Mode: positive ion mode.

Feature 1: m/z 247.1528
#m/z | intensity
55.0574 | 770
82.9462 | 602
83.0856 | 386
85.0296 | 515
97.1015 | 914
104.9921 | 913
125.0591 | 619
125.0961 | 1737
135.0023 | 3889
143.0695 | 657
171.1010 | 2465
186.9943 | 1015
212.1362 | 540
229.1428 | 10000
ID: Likely formula C12H22O5 ([M+H]+, ion C12H23O5+). RT 0.4 min.
Structure candidates for C12H22O5 [M+H]+, most likely first: 40% 9-(3-hydroxypropoxy)-9-oxononanoic acid, O=C(O)CCCCCCCC(=O)OCCCO; 10% 9-(2-hydroxypropoxy)-9-oxononanoic acid, CC(O)COC(=O)CCCCCCCC(=O)O; 3% 9-(2-methoxyethoxy)-9-oxononanoic acid, COCCOC(=O)CCCCCCCC(=O)O; 47% not listed
Peak formulas, by exact mass: 229.1428: C12H21O4+ loss of H2O; 171.1010: C9H15O3+ loss of C3H8O2; 143.0695: C7H11O3+; 125.0961: C8H13O+; 125.0591: C7H9O2+; 97.1015: C7H13+

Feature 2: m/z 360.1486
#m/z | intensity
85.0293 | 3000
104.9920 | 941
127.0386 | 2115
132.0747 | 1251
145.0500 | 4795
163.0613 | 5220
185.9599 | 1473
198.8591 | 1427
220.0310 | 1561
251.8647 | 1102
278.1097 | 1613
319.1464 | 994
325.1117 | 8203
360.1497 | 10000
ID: Composition C12H26NO11+; not identified further. Class: Organooxygen compounds. RT 0.4 min.
Peak formulas, by exact mass: 360.1497: C12H26NO11+ precursor; 325.1117: C12H21O10+ loss of H2O + NH3; 220.0310: C3H10NO10+; 145.0500: C6H9O4+; 127.0386: C6H7O3+; 85.0293: C4H5O2+

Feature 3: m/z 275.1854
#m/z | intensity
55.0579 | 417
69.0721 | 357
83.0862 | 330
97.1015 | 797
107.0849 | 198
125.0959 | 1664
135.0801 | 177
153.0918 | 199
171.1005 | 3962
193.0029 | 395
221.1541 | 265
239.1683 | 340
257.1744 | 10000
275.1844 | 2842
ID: Likely formula C14H26O5 ([M+H]+, ion C14H27O5+). Class: Hydroxy acids and derivatives. RT 0.4 min.
Structure candidates for C14H26O5 [M+H]+, most likely first: 30% neopentyl glycol azelate, CC(C)(CO)COC(=O)CCCCCCCC(=O)O; 9% 9-(5-hydroxypentoxy)-9-oxononanoic acid, O=C(O)CCCCCCCC(=O)OCCCCCO; 61% not listed
Peak formulas, by exact mass: 275.1844: C14H27O5+ precursor; 257.1744: C14H25O4+ loss of H2O; 171.1005: C9H15O3+; 125.0959: C8H13O+; 97.1015: C7H13+

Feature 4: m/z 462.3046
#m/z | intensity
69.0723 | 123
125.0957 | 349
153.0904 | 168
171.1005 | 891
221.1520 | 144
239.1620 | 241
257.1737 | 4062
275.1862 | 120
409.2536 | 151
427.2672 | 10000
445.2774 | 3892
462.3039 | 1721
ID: Likely formula C23H40O8 ([M+NH4]+, ion C23H44NO8+). RT 0.5 min.
Structure candidates for C23H40O8 [M+NH4]+, most likely first: 7% CC(C)(COC(=O)CCCCCCCC(=O)O)COC(=O)CCCCCCCC(=O)O (in silico); 7% O=C(O)CCCCCCCC(=O)OCCCCCOC(=O)CCCCCCCC(=O)O (in silico); 86% not listed
Peak formulas, by exact mass: 462.3039: C23H44NO8+ precursor; 445.2774: C23H41O8+ loss of NH3; 427.2672: C23H39O7+ loss of H2O + NH3; 257.1737: C14H25O4+; 171.1005: C9H15O3+

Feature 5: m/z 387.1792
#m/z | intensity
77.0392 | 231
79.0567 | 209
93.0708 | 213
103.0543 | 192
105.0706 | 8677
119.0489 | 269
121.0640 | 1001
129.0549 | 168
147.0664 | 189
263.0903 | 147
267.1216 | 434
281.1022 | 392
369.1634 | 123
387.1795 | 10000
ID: Likely formula C22H26O6 ([M+H]+, ion C22H27O6+). RT 0.5 min.
Structure candidates for C22H26O6 [M+H]+, most likely first: 51% Cc1ccc(C2OC3COC(c4ccc(C)cc4)OC3C(C(O)CO)O2)cc1; 5% Cc1ccc(C2OCC(C3OC(c4ccc(C)cc4)OC3C(O)CO)O2)cc1; 4% Cc1ccc(C2OCC(C(O)C(O)C3COC(c4ccc(C)cc4)O3)O2)cc1; 40% not listed
Peak formulas, by exact mass: 387.1795: C22H27O6+ precursor; 281.1022: C14H17O6+; 267.1216: C14H19O5+; 121.0640: C8H9O+; 105.0706: C8H9+

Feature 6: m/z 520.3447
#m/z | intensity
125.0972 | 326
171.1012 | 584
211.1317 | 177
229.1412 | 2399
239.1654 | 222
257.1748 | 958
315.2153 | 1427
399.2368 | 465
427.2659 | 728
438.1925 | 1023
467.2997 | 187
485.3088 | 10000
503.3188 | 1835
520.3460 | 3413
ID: Likely formula C26H46O9 ([M+NH4]+, ion C26H50NO9+). Class: Hydroxy acids and derivatives. RT 0.5 min.
Structure candidates for C26H46O9 [M+NH4]+, most likely first: 15% O=C(O)CCCCCCCC(=O)OCCCCCOC(=O)CCCCCCCC(=O)OCCCO (in silico); 85% not listed
Peak formulas, by exact mass: 520.3460: C26H50NO9+ precursor; 503.3188: C26H47O9+ loss of NH3; 485.3088: C26H45O8+ loss of H2O + NH3; 315.2153: C17H31O5+; 257.1748: C14H25O4+; 171.1012: C9H15O3+

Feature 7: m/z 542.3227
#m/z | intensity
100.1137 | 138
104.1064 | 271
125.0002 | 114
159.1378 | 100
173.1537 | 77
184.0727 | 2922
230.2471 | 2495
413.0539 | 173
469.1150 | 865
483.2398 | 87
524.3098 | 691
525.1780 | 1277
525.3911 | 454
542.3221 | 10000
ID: Level 3: LPC 20:5 | C28H48NO7P | [M+H]+. The chain is known only by its carbons and double bonds. RT 1.0 min.
Peak formulas, by exact mass: 542.3221: C28H49NO7P+ precursor; 230.2471: C14H32NO+; 184.0727: C5H15NO4P+; 104.1064: C5H14NO+

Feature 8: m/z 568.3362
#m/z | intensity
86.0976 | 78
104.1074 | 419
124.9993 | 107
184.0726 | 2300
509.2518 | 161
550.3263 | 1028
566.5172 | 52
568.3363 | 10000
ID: [M+H]+ of LPC 22:6, C30H50NO7P (rule-based lipid annotation). RT 1.3 min.
Peak formulas, by exact mass: 568.3363: C30H51NO7P+ precursor; 550.3263: C30H49NO6P+ loss of H2O; 184.0726: C5H15NO4P+; 124.9993: C2H6O4P+; 104.1074: C5H14NO+

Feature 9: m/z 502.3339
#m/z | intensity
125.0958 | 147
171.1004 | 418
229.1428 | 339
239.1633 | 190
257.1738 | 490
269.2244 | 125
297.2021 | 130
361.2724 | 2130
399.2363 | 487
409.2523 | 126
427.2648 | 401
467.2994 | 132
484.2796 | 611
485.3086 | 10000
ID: Likely formula C26H44O8 ([M+NH4]+, ion C26H48NO8+). RT 1.3 min.
Peak formulas, by exact mass: 485.3086: C26H45O8+ loss of NH3; 399.2363: C21H35O7+; 361.2724: C23H37O3+; 257.1738: C14H25O4+; 171.1004: C9H15O3+

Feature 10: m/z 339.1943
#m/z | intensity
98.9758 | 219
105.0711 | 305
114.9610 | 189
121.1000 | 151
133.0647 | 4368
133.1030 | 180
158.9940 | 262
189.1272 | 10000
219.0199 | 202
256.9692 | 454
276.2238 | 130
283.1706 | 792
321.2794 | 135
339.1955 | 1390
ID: Composition C22H27O3+; not identified further. RT 1.6 min.
Peak formulas, by exact mass: 339.1955: C22H27O3+ precursor; 283.1706: C19H23O2+ loss of C3H4O; 189.1272: C13H17O+; 133.0647: C9H9O+

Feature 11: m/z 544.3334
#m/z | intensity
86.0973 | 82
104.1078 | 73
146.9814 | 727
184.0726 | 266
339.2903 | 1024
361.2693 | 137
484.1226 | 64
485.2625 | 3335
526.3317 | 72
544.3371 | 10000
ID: Likely formula C26H52NO7P ([M+Na]+, ion C26H52NNaO7P+). Class: Glycerophospholipids. RT 1.7 min.
Peak formulas, by exact mass: 544.3371: C26H52NNaO7P+ precursor; 485.2625: C23H43NaO7P+ loss of C3H9N; 361.2693: C21H38NaO3+; 339.2903: C21H39O3+; 146.9814: C2H5NaO4P+

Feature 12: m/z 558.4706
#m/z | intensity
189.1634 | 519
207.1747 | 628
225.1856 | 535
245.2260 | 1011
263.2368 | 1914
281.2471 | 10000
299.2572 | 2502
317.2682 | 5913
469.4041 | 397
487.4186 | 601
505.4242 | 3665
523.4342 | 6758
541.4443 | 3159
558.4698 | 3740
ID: Best ion formula, uncertain: C32H64NO6+. RT 1.8 min.
Peak formulas, by exact mass: 558.4698: C32H64NO6+ precursor; 541.4443: C32H61O6+ loss of NH3; 523.4342: C32H59O5+ loss of H2O + NH3; 505.4242: C32H57O4+ loss of 2 H2O + NH3; 317.2682: C18H37O4+; 299.2572: C18H35O3+; 281.2471: C18H33O2+; 263.2368: C18H31O+; 245.2260: C18H29+; 225.1856: C14H25O2+; 207.1747: C14H23O+; 189.1634: C14H21+

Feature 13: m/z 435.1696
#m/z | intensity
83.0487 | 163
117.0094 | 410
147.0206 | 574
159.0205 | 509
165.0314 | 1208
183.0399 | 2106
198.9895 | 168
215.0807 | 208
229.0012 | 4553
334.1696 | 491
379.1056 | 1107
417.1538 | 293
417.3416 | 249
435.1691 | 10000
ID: Likely formula C19H32O7P2 ([M+H]+, ion C19H33O7P2+). Class: Benzene and substituted derivatives. RT 1.9 min.
Structure candidates for C19H32O7P2 [M+H]+, most likely first: 20% CC(C)(C)c1ccc(OP2OCC(CO)(COP(O)O)CO2)c(C(C)(C)C)c1 (in silico); 80% not listed
Peak formulas, by exact mass: 435.1691: C19H33O7P2+ precursor; 379.1056: C15H25O7P2+ loss of C4H8; 334.1696: C19H27O3P+•; 229.0012: C5H11O6P2+; 165.0314: C5H10O4P+; 159.0205: C6H8O3P+; 147.0206: C5H8O3P+

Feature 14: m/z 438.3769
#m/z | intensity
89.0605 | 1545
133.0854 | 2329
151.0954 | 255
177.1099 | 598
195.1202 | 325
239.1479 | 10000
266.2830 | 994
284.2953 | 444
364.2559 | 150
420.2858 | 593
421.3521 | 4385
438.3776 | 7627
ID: Likely formula C23H48O6 ([M+NH4]+, ion C23H52NO6+). Class: Organooxygen compounds. RT 2.1 min.
Structure candidates for C23H48O6 [M+NH4]+, most likely first: 20% 2-[2-[2-[2-(2-tridecoxyethoxy)ethoxy]ethoxy]ethoxy]ethanol, CCCCCCCCCCCCCOCCOCCOCCOCCOCCO; 8% CCCCCCCCCCCC(C)OCCOCCOCCOCCOCCO (in silico); 3% CC(C)CC(C)CCCC(C)CCOCCOCCOCCOCCOCCO; 69% not listed
Peak formulas, by exact mass: 438.3776: C23H52NO6+ precursor; 421.3521: C23H49O6+ loss of NH3; 239.1479: C10H23O6+

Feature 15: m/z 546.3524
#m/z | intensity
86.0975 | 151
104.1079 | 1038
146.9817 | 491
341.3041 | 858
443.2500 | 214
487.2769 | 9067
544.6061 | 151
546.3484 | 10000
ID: LPC 18:0, C26H54NO7P, [M+Na]+ (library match). (lysophosphatidylcholine). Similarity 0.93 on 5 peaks. RT 2.5 min.
Peak formulas, by exact mass: 546.3484: C26H54NNaO7P+ precursor; 487.2769: C23H45NaO7P+ loss of C3H9N; 341.3041: C21H41O3+; 146.9817: C2H5NaO4P+; 104.1079: C5H14NO+

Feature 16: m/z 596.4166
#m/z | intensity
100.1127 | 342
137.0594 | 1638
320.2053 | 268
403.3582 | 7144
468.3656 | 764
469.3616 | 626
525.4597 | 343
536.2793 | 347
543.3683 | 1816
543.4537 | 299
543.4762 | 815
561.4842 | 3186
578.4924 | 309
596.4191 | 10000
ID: Likely formula C33H54O8 ([M+NH4]+, ion C33H58NO8+). RT 2.7 min.
Peak formulas, by exact mass: 596.4191: C33H58NO8+ precursor; 543.3683: C33H51O6+ loss of 2 H2O + NH3; 468.3656: C27H50NO5+; 403.3582: C27H47O2+; 137.0594: C8H9O2+

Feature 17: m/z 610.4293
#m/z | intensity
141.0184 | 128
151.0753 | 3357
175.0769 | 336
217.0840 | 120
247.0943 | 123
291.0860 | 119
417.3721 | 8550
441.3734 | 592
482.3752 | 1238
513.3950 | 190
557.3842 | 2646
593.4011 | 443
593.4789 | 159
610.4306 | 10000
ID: Likely formula C34H56O8 ([M+NH4]+, ion C34H60NO8+). Class: Prenol lipids. RT 2.9 min.
Structure candidates for C34H56O8 [M+NH4]+, most likely first: 19% Cc1c(OC2OC(C(=O)O)C(O)C(O)C2O)cc2c(c1C)OC(C)(CCCC(C)CCCC(C)CCCC(C)C)CC2 (in silico); 81% not listed
Peak formulas, by exact mass: 610.4306: C34H60NO8+ precursor; 593.4011: C34H57O8+ loss of NH3; 557.3842: C34H53O6+ loss of 2 H2O + NH3; 482.3752: C32H50O3+•; 441.3734: C30H49O2+; 417.3721: C28H49O2+; 151.0753: C9H11O2+

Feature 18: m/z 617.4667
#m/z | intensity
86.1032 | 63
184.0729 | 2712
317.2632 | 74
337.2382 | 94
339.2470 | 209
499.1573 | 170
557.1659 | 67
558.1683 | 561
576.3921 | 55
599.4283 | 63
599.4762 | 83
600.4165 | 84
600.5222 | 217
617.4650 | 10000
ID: sphingomyelin; SM 28:2;O2; C33H65N2O6P; [M+H]+. RT 2.9 min.
Peak formulas, by exact mass: 617.4650: C33H66N2O6P+ precursor; 184.0729: C5H15NO4P+

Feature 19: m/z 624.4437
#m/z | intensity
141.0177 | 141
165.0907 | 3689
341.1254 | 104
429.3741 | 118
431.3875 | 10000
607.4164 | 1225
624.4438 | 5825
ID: Likely formula C35H58O8 ([M+NH4]+, ion C35H62NO8+). Class: Prenol lipids. RT 3.0 min.
Structure candidates for C35H58O8 [M+NH4]+, most likely first: 23% Cc1c(C)c2c(c(C)c1OC1OC(C(=O)O)C(O)C(O)C1O)CCC(C)(CCCC(C)CCCC(C)CCCC(C)C)O2 (in silico); 77% not listed
Peak formulas, by exact mass: 624.4438: C35H62NO8+ precursor; 607.4164: C35H59O8+ loss of NH3; 431.3875: C29H51O2+; 165.0907: C10H13O2+

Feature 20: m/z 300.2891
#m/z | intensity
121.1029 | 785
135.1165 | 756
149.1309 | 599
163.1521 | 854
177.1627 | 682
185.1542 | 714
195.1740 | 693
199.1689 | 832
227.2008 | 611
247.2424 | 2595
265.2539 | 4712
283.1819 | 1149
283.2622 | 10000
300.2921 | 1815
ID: Composition C18H38NO2+; not identified further. RT 3.1 min.
Peak formulas, by exact mass: 300.2921: C18H38NO2+ precursor; 283.2622: C18H35O2+ loss of NH3; 265.2539: C18H33O+ loss of H2O + NH3; 247.2424: C18H31+ loss of 2 H2O + NH3; 227.2008: C14H27O2+ loss of C4H11N; 199.1689: C12H23O2+; 185.1542: C11H21O2+; 135.1165: C10H15+

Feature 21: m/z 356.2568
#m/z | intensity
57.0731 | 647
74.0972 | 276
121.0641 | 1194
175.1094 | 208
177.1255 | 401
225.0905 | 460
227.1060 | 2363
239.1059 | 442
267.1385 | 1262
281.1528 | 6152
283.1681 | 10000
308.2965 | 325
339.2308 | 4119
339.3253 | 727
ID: Composition C23H34NO2+; not identified further. RT 3.3 min.
Peak formulas, by exact mass: 339.2308: C23H31O2+ loss of NH3; 283.1681: C19H23O2+ loss of C4H11N; 227.1060: C15H15O2+; 121.0641: C8H9O+

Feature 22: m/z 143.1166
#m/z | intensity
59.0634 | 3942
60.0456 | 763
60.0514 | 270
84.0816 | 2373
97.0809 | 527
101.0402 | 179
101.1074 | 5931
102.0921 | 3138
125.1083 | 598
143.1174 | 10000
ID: Composition C7H15N2O+; not identified further. RT 3.4 min.
Peak formulas, by exact mass: 143.1174: C7H15N2O+ precursor; 102.0921: C5H12NO+ loss of C2H3N; 101.1074: C5H13N2+ loss of C2H2O; 84.0816: C5H10N+ loss of C2H5NO

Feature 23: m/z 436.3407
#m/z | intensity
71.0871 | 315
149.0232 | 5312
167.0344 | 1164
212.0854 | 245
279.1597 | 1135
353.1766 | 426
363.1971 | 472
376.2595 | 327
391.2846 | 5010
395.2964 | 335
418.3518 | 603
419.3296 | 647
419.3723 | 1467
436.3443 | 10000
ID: Likely formula C26H42O4 ([M+NH4]+, ion C26H46NO4+). Class: Benzene and substituted derivatives. RT 3.6 min.
Peak formulas, by exact mass: 436.3443: C26H46NO4+ precursor; 391.2846: C24H39O4+ loss of C2H7N; 279.1597: C16H23O4+; 167.0344: C8H7O4+; 149.0232: C8H5O3+

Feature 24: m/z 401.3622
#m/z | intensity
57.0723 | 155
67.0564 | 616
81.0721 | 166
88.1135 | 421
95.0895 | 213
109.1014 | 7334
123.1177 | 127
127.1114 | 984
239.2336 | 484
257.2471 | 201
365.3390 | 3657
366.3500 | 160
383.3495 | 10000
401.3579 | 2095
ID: Likely formula C24H48O4 ([M+H]+, ion C24H49O4+). Class: Fatty Acyls. RT 3.6 min.
Peak formulas, by exact mass: 401.3579: C24H49O4+ precursor; 383.3495: C24H47O3+ loss of H2O; 365.3390: C24H45O2+ loss of 2 H2O; 127.1114: C8H15O+; 109.1014: C8H13+

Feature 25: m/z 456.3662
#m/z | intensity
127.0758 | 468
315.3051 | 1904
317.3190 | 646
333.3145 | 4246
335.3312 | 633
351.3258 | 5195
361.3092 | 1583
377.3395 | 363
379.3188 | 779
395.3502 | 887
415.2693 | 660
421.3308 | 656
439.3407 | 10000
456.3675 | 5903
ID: Likely formula C26H46O5 ([M+NH4]+, ion C26H50NO5+). Class: Fatty Acyls. RT 4.0 min.
Structure candidates for C26H46O5 [M+NH4]+, most likely first: 46% CCCCCCCCCCCCCCCCCC=C1CC(CO)(COC(C)=O)OC1=O; 54% not listed
Peak formulas, by exact mass: 456.3675: C26H50NO5+ precursor; 439.3407: C26H47O5+ loss of NH3; 421.3308: C26H45O4+ loss of H2O + NH3; 395.3502: C25H47O3+ loss of CH3NO2; 379.3188: C24H43O3+ loss of C2H7NO2; 361.3092: C24H41O2+ loss of C2H9NO3; 351.3258: C23H43O2+; 335.3312: C23H43O+; 333.3145: C23H41O+; 317.3190: C23H41+; 315.3051: C23H39+; 127.0758: C7H11O2+

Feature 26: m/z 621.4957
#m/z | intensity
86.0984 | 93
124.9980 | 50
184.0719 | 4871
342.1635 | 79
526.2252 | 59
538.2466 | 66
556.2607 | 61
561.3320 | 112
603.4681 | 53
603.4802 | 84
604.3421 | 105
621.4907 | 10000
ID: Fragments are those of a sphingomyelin. Mass fits SM 28:0;O2, C33H69N2O6P, as [M+H]+. Sum composition; the individual chains are not resolved. RT 4.0 min.

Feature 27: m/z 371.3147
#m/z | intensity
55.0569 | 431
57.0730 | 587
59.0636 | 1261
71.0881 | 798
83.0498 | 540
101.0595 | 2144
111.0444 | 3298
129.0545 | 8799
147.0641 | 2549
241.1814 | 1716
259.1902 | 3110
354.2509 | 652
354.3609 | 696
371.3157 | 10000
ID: [M+H]+, C22H42O4, CCCCC(CC)COC(=O)CCCCC(=O)OCC(CC)CCCC, Di(2-ethylhexyl) adipate [level 2]. Class: Lipids and lipid-like molecules / Fatty Acyls. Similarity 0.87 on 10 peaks. RT 4.2 min.
Peak formulas, by exact mass: 371.3157: C22H43O4+ precursor; 259.1902: C14H27O4+ from *OC(=O)CCCCC(=O)OCC(CC)CCCC; 147.0641: C6H11O4+; 129.0545: C6H9O3+; 111.0444: C6H7O2+; 101.0595: C5H9O2+; 83.0498: C5H7O+

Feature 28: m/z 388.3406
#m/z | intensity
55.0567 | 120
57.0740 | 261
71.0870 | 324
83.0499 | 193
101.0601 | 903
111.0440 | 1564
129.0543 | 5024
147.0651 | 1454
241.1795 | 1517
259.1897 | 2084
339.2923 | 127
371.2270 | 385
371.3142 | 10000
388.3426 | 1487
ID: Composition C22H46NO4+; not identified further. Class: Fatty Acyls. RT 4.2 min.
Peak formulas, by exact mass: 388.3426: C22H46NO4+ precursor; 371.3142: C22H43O4+ loss of NH3; 259.1897: C14H27O4+; 147.0651: C6H11O4+; 129.0543: C6H9O3+; 111.0440: C6H7O2+; 101.0601: C5H9O2+

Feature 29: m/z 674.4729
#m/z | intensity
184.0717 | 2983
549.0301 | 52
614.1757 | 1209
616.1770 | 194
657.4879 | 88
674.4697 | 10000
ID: Lipid: PC 28:2 (C36H68NO8P, [M+H]+). RT 4.3 min.

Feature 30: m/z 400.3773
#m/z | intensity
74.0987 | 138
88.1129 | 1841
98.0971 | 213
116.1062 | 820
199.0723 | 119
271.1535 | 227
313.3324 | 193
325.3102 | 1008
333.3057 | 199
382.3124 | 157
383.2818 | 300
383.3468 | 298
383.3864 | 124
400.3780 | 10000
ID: Likely formula C24H49NO3 ([M+H]+, ion C24H50NO3+). Class: Fatty Acyls. RT 4.4 min.
Structure candidates for C24H49NO3 [M+H]+, most likely first: 10% N,N-bis(3-hydroxypropyl)octadecanamide, CCCCCCCCCCCCCCCCCC(=O)N(CCCO)CCCO; 4% N,N-bis(2-hydroxypropyl)octadecanamide, CCCCCCCCCCCCCCCCCC(=O)N(CC(C)O)CC(C)O; 86% not listed
Peak formulas, by exact mass: 400.3780: C24H50NO3+ precursor; 325.3102: C21H41O2+ loss of C3H9NO; 116.1062: C6H14NO+; 98.0971: C6H12N+; 88.1129: C5H14N+

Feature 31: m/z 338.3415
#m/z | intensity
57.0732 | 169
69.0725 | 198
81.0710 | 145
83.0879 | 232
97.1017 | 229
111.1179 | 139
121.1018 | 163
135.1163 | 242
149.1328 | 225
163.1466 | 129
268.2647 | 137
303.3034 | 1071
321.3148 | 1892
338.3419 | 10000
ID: Composition C22H44NO+; not identified further. Class: Fatty Acyls. RT 4.5 min.
Peak formulas, by exact mass: 338.3419: C22H44NO+ precursor; 321.3148: C22H41O+ loss of NH3; 303.3034: C22H39+ loss of H2O + NH3; 268.2647: C17H34NO+ loss of C5H10; 149.1328: C11H17+; 135.1163: C10H15+; 121.1018: C9H13+; 97.1017: C7H13+

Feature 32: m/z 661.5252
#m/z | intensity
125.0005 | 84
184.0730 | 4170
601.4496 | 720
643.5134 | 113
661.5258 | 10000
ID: Likely formula C36H73N2O6P ([M+H]+, ion C36H74N2O6P+). Class: Sphingolipids. RT 4.9 min.
Peak formulas, by exact mass: 661.5258: C36H74N2O6P+ precursor; 184.0730: C5H15NO4P+

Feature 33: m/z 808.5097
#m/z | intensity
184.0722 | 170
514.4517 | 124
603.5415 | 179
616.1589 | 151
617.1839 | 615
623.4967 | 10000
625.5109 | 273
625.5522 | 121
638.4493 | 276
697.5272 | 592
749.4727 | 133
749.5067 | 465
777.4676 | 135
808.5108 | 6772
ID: Composition C44H75NO10P+; not identified further. Class: Glycerophospholipids. RT 5.2 min.

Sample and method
Organism: Homo sapiens
Clinical group: Sudden Infant Death Syndrome
Method: positive mode
Material: postmortem serum
Dataset: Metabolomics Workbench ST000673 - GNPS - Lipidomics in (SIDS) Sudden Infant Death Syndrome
